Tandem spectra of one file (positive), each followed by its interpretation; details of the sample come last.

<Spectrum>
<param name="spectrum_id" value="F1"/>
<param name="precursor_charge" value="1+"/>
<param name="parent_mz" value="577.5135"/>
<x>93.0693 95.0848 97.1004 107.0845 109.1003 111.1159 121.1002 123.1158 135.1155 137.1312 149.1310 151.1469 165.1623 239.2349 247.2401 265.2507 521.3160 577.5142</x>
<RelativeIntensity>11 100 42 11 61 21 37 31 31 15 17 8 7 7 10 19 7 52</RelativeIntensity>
<assignment>"C7H9+" "C7H11+" "C7H13+" "C8H11+" "C8H13+" "C8H15+" "C9H13+" "C9H15+" "C10H15+" "C10H17+" "C11H17+" "C11H19+" "C12H21+" "C16H31O+" "C18H31+" "C18H33O+" "" "C37H69O4+ (precursor)"</assignment>
</Spectrum>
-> Composition C37H69O4+; not identified further. Class: Glycerolipids. Confidence 1.00. Retention 51.7 min.

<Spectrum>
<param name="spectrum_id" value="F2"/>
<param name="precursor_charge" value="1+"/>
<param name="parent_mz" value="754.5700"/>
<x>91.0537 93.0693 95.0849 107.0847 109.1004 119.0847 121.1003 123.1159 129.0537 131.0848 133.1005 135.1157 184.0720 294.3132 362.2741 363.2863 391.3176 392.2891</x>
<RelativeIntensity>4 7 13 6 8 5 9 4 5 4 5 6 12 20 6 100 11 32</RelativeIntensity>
<assignment>"" "C7H9+" "C7H11+" "C8H11+" "C8H13+" "C9H11+" "C9H13+" "" "C6H9O3+" "" "C10H13+" "C10H15+" "C5H15NO4P+" "C20H40N+" "" "C23H39O3+" "C25H43O3+" "C20H43NO4P+"</assignment>
</Spectrum>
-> Composition C43H81NO7P+; not identified further. Class: Glycerophospholipids. Confidence 1.00. Retention 52.0 min.

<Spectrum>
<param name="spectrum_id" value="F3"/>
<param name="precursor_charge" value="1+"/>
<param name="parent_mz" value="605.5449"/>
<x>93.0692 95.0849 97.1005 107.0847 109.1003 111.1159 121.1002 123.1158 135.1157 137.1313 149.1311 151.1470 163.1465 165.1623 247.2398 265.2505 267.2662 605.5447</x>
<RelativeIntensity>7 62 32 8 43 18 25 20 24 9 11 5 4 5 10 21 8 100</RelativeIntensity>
<assignment>"C7H9+" "C7H11+" "C7H13+" "C8H11+" "C8H13+" "C8H15+" "C9H13+" "C9H15+" "C10H15+" "C10H17+" "C11H17+" "C11H19+" "C12H19+" "C12H21+" "C18H31+" "C18H33O+" "C18H35O+" "C39H73O4+ (precursor)"</assignment>
</Spectrum>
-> C39H73O4+; most likely C39H74O5 as [M+H-H2O]+. No structure assigned. Class: Glycerolipids. Confidence 0.95. Retention 52.4 min.

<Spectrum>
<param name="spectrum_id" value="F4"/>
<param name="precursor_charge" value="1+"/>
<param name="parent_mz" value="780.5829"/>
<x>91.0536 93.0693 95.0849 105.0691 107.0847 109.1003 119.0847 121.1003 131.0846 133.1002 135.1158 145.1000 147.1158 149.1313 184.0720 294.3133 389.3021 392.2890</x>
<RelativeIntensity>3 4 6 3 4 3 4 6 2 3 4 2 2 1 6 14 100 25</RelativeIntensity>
<assignment>"" "C7H9+" "C7H11+" "" "" "" "" "C9H13+" "" "" "C10H15+" "" "" "" "C5H15NO4P+" "C20H40N+" "C25H41O3+" "C20H43NO4P+"</assignment>
</Spectrum>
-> Composition C45H83NO7P+; not identified further. Class: Glycerophospholipids. Confidence 1.00. Retention 52.5 min.

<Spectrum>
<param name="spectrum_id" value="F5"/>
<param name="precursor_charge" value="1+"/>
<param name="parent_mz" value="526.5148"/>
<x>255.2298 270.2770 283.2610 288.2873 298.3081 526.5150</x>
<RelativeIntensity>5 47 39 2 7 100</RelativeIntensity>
<assignment>"C16H31O2+" "C17H36NO+" "C18H35O2+" "C17H38NO2+" "C19H40NO+" "C33H68NO3+ (precursor)"</assignment>
</Spectrum>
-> Composition C33H68NO3+; not identified further. Confidence 0.99. Retention 52.7 min.

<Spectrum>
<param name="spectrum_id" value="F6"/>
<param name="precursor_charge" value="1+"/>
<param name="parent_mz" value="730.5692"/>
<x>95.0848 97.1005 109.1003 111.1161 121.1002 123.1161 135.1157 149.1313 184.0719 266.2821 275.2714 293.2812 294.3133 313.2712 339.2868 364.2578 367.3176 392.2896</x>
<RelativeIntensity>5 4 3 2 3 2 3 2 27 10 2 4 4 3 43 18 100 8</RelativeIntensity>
<assignment>"C7H11+" "" "" "" "" "" "" "" "C5H15NO4P+" "C18H36N+" "" "" "C20H40N+" "" "C21H39O3+" "C18H39NO4P+" "C23H43O3+" "C20H43NO4P+"</assignment>
</Spectrum>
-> Composition C41H81NO7P+; not identified further. Class: Glycerophospholipids. Confidence 0.99. Retention 52.7 min.

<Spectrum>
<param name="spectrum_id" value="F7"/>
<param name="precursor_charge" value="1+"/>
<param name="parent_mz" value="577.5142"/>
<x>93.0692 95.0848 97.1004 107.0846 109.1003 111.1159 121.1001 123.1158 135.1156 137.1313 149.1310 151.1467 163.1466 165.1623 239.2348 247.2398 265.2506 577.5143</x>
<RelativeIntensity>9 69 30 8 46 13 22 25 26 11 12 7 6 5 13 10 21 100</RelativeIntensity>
<assignment>"C7H9+" "C7H11+" "C7H13+" "C8H11+" "C8H13+" "C8H15+" "C9H13+" "C9H15+" "C10H15+" "C10H17+" "C11H17+" "C11H19+" "C12H19+" "C12H21+" "C16H31O+" "C18H31+" "C18H33O+" "C37H69O4+ (precursor)"</assignment>
</Spectrum>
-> Composition C37H69O4+; not identified further. Class: Glycerolipids. Confidence 1.00. Retention 52.8 min.

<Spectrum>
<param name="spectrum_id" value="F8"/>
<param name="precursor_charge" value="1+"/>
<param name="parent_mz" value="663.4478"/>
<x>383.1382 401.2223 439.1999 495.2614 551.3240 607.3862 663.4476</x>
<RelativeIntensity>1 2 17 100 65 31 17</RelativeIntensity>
<assignment>"C22H24O4P+" "" "C26H32O4P+" "C30H40O4P+" "C34H48O4P+" "C38H56O4P+ loss of C4H8" "C42H64O4P+ (precursor)"</assignment>
</Spectrum>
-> Neutral formula C42H63O4P ([M+H]+); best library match Tris(2,4-di-tert-butylphenyl)phosphate, SMILES CC(C)(C)c1ccc(OP(=O)(Oc2ccc(C(C)(C)C)cc2C(C)(C)C)Oc2ccc(C(C)(C)C)cc2C(C)(C)C)c(C(C)(C)C)c1. No standard was run, so an isomer is possible. (Organic acids and derivatives > Organic phosphoric acids and derivatives). Retention 53.1 min.

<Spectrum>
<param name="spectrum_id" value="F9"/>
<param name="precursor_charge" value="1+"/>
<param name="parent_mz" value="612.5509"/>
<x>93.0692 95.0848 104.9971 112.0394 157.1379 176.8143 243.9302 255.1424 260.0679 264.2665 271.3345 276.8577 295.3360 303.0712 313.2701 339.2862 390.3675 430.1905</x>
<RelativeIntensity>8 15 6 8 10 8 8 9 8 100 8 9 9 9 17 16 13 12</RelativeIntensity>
<assignment>"C7H9+" "C7H11+" "" "" "" "" "" "" "" "C18H34N+" "" "" "" "" "C19H37O3+" "C21H39O3+" "" ""</assignment>
</Spectrum>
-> Composition C37H74NO5+; not identified further. Class: Glycerolipids. Confidence 1.00. Retention 53.3 min.

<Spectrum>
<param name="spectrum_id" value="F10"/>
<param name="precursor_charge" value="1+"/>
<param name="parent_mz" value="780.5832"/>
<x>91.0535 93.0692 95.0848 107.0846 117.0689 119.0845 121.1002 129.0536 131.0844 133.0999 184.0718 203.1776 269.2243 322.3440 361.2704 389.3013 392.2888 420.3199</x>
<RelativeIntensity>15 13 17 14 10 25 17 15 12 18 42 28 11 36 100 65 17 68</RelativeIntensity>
<assignment>"C7H7+" "C7H9+" "C7H11+" "C8H11+" "C9H9+" "C9H11+" "C9H13+" "C6H9O3+" "C10H11+" "C10H13+" "C5H15NO4P+" "C15H23+" "C20H29+" "C22H44N+" "C23H37O3+" "C25H41O3+" "C20H43NO4P+" "C22H47NO4P+"</assignment>
</Spectrum>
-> Composition C45H83NO7P+; not identified further. Class: Glycerophospholipids. Confidence 1.00. Retention 53.5 min.

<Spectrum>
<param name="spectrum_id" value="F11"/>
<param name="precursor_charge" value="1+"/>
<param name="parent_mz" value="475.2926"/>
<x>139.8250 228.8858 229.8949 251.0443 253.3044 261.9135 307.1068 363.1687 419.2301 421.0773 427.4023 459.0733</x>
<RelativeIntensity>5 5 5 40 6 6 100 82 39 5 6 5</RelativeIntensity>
<assignment>"" "" "" "C12H12O4P+" "" "" "C16H20O4P+" "C20H28O4P+" "C24H36O4P+ loss of C4H8" "" "" ""</assignment>
</Spectrum>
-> C28H44O4P+; most likely C28H43O4P as [M+H]+. No structure assigned. Class: Organic phosphoric acids and derivatives. Confidence 0.98. Retention 53.6 min.
Candidates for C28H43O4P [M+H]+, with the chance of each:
- bis(2,4-ditert-butylphenyl) hydrogen phosphate, CC(C)(C)c1ccc(OP(=O)(O)Oc2ccc(C(C)(C)C)cc2C(C)(C)C)c(C(C)(C)C)c1, p=35%
- not listed, p=65%

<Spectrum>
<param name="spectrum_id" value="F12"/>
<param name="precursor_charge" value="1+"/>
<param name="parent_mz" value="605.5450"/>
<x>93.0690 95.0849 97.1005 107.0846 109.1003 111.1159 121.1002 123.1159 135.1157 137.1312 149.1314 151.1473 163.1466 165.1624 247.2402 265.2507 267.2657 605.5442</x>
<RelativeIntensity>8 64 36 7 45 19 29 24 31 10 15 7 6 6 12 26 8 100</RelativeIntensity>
<assignment>"C7H9+" "C7H11+" "C7H13+" "C8H11+" "C8H13+" "C8H15+" "C9H13+" "C9H15+" "C10H15+" "C10H17+" "C11H17+" "C11H19+" "C12H19+" "C12H21+" "C18H31+" "C18H33O+" "C18H35O+" "C39H73O4+ (precursor)"</assignment>
</Spectrum>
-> C39H73O4+; most likely C39H74O5 as [M+H-H2O]+. No structure assigned. Class: Glycerolipids. Confidence 0.94. Retention 53.6 min.

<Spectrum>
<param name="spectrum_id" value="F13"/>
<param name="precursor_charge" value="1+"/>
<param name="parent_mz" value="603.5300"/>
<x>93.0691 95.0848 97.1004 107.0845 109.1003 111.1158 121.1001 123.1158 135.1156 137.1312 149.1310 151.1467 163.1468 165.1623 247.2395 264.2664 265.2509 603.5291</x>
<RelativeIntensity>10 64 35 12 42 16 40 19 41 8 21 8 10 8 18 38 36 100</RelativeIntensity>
<assignment>"C7H9+" "C7H11+" "C7H13+" "C8H11+" "C8H13+" "C8H15+" "C9H13+" "C9H15+" "C10H15+" "C10H17+" "C11H17+" "C11H19+" "C12H19+" "C12H21+" "C18H31+" "" "C18H33O+" "C39H71O4+ (precursor)"</assignment>
</Spectrum>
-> C39H71O4+; most likely C39H72O5 as [M+H-H2O]+. No structure assigned. Class: Glycerolipids. Confidence 0.96. Retention 53.6 min.

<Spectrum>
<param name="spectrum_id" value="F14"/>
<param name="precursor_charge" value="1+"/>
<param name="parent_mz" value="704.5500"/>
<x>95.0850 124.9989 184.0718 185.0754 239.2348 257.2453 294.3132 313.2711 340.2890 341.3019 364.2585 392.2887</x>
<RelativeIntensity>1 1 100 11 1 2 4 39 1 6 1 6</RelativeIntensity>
<assignment>"" "" "C5H15NO4P+" "" "" "" "C20H40N+" "C19H37O3+" "" "C21H41O3+" "" "C20H43NO4P+"</assignment>
</Spectrum>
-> Level 3: PC O-31:1 | C39H78NO7P | [M+H]+. Retention 53.7 min.

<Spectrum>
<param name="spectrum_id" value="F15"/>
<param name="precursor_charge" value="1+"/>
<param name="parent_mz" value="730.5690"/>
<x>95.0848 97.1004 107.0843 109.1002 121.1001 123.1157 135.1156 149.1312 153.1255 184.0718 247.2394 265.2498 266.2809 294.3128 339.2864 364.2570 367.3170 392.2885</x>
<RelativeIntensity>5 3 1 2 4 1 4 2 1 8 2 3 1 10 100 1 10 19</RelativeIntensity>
<assignment>"C7H11+" "" "" "" "" "" "C10H15+" "" "" "C5H15NO4P+" "" "" "" "C20H40N+" "C21H39O3+" "" "C23H43O3+" "C20H43NO4P+"</assignment>
</Spectrum>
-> Composition C41H81NO7P+; not identified further. Class: Glycerophospholipids. Confidence 0.99. Retention 53.8 min.

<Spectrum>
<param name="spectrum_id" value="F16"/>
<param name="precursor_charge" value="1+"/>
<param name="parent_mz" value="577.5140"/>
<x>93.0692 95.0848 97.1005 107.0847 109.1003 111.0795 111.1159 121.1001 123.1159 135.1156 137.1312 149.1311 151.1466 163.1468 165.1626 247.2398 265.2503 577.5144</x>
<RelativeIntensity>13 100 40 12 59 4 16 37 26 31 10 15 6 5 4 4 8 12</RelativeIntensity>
<assignment>"C7H9+" "C7H11+" "C7H13+" "C8H11+" "C8H13+" "" "C8H15+" "C9H13+" "C9H15+" "C10H15+" "C10H17+" "C11H17+" "C11H19+" "C12H19+" "" "C18H31+" "C18H33O+" "C37H69O4+ (precursor)"</assignment>
</Spectrum>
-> Composition C37H69O4+; not identified further. Class: Glycerolipids. Confidence 1.00. Retention 53.8 min.

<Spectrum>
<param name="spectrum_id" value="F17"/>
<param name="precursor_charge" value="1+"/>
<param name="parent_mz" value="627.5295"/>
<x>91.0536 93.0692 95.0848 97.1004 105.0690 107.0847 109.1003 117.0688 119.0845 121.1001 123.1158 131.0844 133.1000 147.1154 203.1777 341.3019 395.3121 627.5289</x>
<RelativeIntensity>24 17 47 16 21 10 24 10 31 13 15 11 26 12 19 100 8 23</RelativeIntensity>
<assignment>"C7H7+" "C7H9+" "C7H11+" "C7H13+" "C8H9+" "C8H11+" "C8H13+" "C9H9+" "C9H11+" "C9H13+" "C9H15+" "C10H11+" "C10H13+" "C11H15+" "C15H23+" "C21H41O3+" "C24H43O4+" "C41H71O4+ (precursor)"</assignment>
</Spectrum>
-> C41H71O4+; most likely C41H72O5 as [M+H-H2O]+. No structure assigned. Confidence 0.95. Retention 53.9 min.

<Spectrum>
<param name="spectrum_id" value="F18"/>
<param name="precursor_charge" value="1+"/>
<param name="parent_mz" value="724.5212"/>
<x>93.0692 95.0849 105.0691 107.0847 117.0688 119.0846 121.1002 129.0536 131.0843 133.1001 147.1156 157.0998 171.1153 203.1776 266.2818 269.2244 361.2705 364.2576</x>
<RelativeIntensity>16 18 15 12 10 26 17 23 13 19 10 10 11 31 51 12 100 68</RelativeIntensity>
<assignment>"C7H9+" "C7H11+" "C8H9+" "C8H11+" "C9H9+" "C9H11+" "C9H13+" "C6H9O3+" "C10H11+" "C10H13+" "C11H15+" "C12H13+" "C13H15+" "C15H23+" "C18H36N+" "C20H29+" "C23H37O3+" "C18H39NO4P+"</assignment>
</Spectrum>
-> Composition C41H75NO7P+; not identified further. Confidence 1.00. Retention 54.0 min.

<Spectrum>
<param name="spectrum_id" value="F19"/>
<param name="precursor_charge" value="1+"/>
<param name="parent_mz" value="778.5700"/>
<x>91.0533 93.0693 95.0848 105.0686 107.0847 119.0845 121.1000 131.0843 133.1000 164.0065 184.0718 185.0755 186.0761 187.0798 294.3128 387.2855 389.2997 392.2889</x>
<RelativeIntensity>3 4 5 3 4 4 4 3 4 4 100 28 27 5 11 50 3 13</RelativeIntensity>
<assignment>"" "C7H9+" "C7H11+" "" "" "" "" "" "" "" "C5H15NO4P+" "" "" "" "C20H40N+" "C25H39O3+" "" "C20H43NO4P+"</assignment>
</Spectrum>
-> Composition C45H81NO7P+; not identified further. Class: Glycerophospholipids. Confidence 1.00. Retention 54.1 min.

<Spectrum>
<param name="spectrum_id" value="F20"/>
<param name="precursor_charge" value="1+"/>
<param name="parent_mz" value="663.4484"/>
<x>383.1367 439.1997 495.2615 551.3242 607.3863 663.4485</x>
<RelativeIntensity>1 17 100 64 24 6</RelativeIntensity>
<assignment>"C22H24O4P+" "C26H32O4P+" "C30H40O4P+" "C34H48O4P+" "C38H56O4P+ loss of C4H8" "C42H64O4P+ (precursor)"</assignment>
</Spectrum>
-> Neutral formula C42H63O4P ([M+H]+); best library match Tris(2,4-di-tert-butylphenyl)phosphate, SMILES CC(C)(C)c1ccc(OP(=O)(Oc2ccc(C(C)(C)C)cc2C(C)(C)C)Oc2ccc(C(C)(C)C)cc2C(C)(C)C)c(C(C)(C)C)c1. Retention 54.2 min.

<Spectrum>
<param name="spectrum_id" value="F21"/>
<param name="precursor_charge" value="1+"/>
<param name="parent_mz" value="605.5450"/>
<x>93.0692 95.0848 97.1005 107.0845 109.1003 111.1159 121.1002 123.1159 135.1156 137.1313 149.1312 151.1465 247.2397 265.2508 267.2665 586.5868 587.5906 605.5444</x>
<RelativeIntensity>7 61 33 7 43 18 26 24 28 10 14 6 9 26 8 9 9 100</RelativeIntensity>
<assignment>"C7H9+" "C7H11+" "C7H13+" "C8H11+" "C8H13+" "C8H15+" "C9H13+" "C9H15+" "C10H15+" "C10H17+" "C11H17+" "C11H19+" "C18H31+" "C18H33O+" "C18H35O+" "" "" "C39H73O4+ (precursor)"</assignment>
</Spectrum>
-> C39H73O4+; most likely C39H74O5 as [M+H-H2O]+. No structure assigned. Class: Glycerolipids. Confidence 0.94. Retention 54.6 min.

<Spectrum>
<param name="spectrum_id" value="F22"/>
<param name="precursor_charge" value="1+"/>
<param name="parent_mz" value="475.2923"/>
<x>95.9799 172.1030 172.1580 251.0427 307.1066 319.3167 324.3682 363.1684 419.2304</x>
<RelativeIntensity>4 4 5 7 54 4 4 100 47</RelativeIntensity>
<assignment>"" "" "" "" "C16H20O4P+" "" "" "C20H28O4P+" "C24H36O4P+ loss of C4H8"</assignment>
</Spectrum>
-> C28H44O4P+; most likely C28H43O4P as [M+H]+. No structure assigned. Class: Organic phosphoric acids and derivatives. Confidence 0.98. Retention 54.7 min.
Candidates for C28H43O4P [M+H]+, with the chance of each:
- bis(2,4-ditert-butylphenyl) hydrogen phosphate, CC(C)(C)c1ccc(OP(=O)(O)Oc2ccc(C(C)(C)C)cc2C(C)(C)C)c(C(C)(C)C)c1, p=35%
- not listed, p=65%

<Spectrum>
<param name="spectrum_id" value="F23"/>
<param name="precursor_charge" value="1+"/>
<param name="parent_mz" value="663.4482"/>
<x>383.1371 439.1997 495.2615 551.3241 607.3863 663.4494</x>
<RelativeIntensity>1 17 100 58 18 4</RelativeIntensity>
<assignment>"C22H24O4P+" "C26H32O4P+" "C30H40O4P+" "C34H48O4P+" "C38H56O4P+ loss of C4H8" "C42H64O4P+ (precursor)"</assignment>
</Spectrum>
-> C42H63O4P, seen as [M+H]+. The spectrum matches Tris(2,4-di-tert-butylphenyl)phosphate, C(C)(C)(C)c1cc(C(C)(C)C)ccc1OP(=O)(Oc1ccc(C(C)(C)C)cc1C(C)(C)C)Oc1ccc(C(C)(C)C)cc1C(C)(C)C (MSI level 2). Retention 55.3 min.

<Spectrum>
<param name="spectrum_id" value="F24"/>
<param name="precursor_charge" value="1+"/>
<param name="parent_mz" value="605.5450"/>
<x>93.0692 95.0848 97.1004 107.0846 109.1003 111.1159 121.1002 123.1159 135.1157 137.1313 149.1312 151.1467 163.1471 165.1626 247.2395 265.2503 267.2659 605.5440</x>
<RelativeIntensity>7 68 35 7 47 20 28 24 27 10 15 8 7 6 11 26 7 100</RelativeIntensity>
<assignment>"C7H9+" "C7H11+" "C7H13+" "C8H11+" "C8H13+" "C8H15+" "C9H13+" "C9H15+" "C10H15+" "C10H17+" "C11H17+" "C11H19+" "C12H19+" "C12H21+" "C18H31+" "C18H33O+" "C18H35O+" "C39H73O4+ (precursor)"</assignment>
</Spectrum>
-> C39H73O4+; most likely C39H74O5 as [M+H-H2O]+. No structure assigned. Class: Glycerolipids. Confidence 0.95. Retention 55.6 min.

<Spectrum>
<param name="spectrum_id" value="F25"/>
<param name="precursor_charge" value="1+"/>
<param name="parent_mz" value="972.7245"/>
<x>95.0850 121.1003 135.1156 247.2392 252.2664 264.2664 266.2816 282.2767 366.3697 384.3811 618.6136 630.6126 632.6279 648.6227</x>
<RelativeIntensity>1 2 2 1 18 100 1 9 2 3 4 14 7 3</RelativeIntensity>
<assignment>"" "" "" "" "C17H34N+" "C18H34N+" "" "C18H36NO+" "" "" "" "C42H80NO2+" "C42H82NO2+" ""</assignment>
</Spectrum>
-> C54H102NO13+; most likely C54H101NO13 as [M+H]+. No structure assigned. Class: Sphingolipids. Confidence 0.99. Retention 55.7 min.

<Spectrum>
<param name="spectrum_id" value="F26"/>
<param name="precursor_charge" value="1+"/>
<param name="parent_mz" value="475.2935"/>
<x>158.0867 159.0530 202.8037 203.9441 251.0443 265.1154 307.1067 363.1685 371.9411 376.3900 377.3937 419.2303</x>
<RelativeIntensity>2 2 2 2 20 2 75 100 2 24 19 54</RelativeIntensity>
<assignment>"" "" "" "" "C12H12O4P+" "" "C16H20O4P+" "C20H28O4P+" "" "" "" "C24H36O4P+ loss of C4H8"</assignment>
</Spectrum>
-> C28H44O4P+; most likely C28H43O4P as [M+H]+. No structure assigned. Class: Organic phosphoric acids and derivatives. Confidence 0.97. Retention 55.7 min.
Candidates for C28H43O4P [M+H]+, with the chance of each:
- bis(2,4-ditert-butylphenyl) hydrogen phosphate, CC(C)(C)c1ccc(OP(=O)(O)Oc2ccc(C(C)(C)C)cc2C(C)(C)C)c(C(C)(C)C)c1, p=35%
- not listed, p=65%

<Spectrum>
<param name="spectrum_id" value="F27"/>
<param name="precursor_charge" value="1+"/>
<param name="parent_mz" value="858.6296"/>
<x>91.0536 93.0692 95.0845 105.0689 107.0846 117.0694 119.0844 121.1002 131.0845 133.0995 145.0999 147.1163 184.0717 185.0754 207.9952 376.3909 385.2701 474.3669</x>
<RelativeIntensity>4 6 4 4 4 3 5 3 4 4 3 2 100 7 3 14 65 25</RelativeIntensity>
<assignment>"" "C7H9+" "C7H11+" "C8H9+" "" "" "C9H11+" "" "C10H11+" "" "" "" "C5H15NO4P+" "" "" "C26H50N+" "" "C26H53NO4P+"</assignment>
</Spectrum>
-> Composition C51H89NO7P+; not identified further. Class: Glycerophospholipids. Confidence 0.98. Retention 55.9 min.

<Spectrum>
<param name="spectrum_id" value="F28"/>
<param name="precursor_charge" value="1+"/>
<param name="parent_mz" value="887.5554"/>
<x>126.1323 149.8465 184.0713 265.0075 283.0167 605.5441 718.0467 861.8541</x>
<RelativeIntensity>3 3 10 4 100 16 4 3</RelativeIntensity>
<assignment>"" "" "C9H12O4+•" "" "C6H13NaO9P+" "" "" ""</assignment>
</Spectrum>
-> C45H85NaO13P+; most likely C45H85O13P as [M+Na]+. No structure assigned. Class: Glycerophospholipids. Confidence 0.99. Retention 55.9 min.

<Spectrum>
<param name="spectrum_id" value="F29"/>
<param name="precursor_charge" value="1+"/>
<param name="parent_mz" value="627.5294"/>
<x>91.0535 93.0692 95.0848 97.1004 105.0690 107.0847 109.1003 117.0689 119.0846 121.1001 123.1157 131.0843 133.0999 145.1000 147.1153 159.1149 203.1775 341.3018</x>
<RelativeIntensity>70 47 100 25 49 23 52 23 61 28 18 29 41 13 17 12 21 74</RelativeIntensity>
<assignment>"C7H7+" "C7H9+" "C7H11+" "C7H13+" "C8H9+" "C8H11+" "C8H13+" "C9H9+" "C9H11+" "C9H13+" "C9H15+" "C10H11+" "C10H13+" "C11H13+" "C11H15+" "C12H15+" "C15H23+" "C21H41O3+"</assignment>
</Spectrum>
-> C41H71O4+; most likely C41H72O5 as [M+H-H2O]+. No structure assigned. Class: Glycerolipids. Confidence 0.94. Retention 56.0 min.

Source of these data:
Organism: Homo sapiens
Acquired on: LTQ Orbitrap Velos
Preparation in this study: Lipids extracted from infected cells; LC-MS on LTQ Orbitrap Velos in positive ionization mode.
Treatment: icSARS-CoV infection
Time: 24 h post-infection
Method: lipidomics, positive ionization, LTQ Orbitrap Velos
Dose: MOI 5
Strain: 2B4
Material: cells
Data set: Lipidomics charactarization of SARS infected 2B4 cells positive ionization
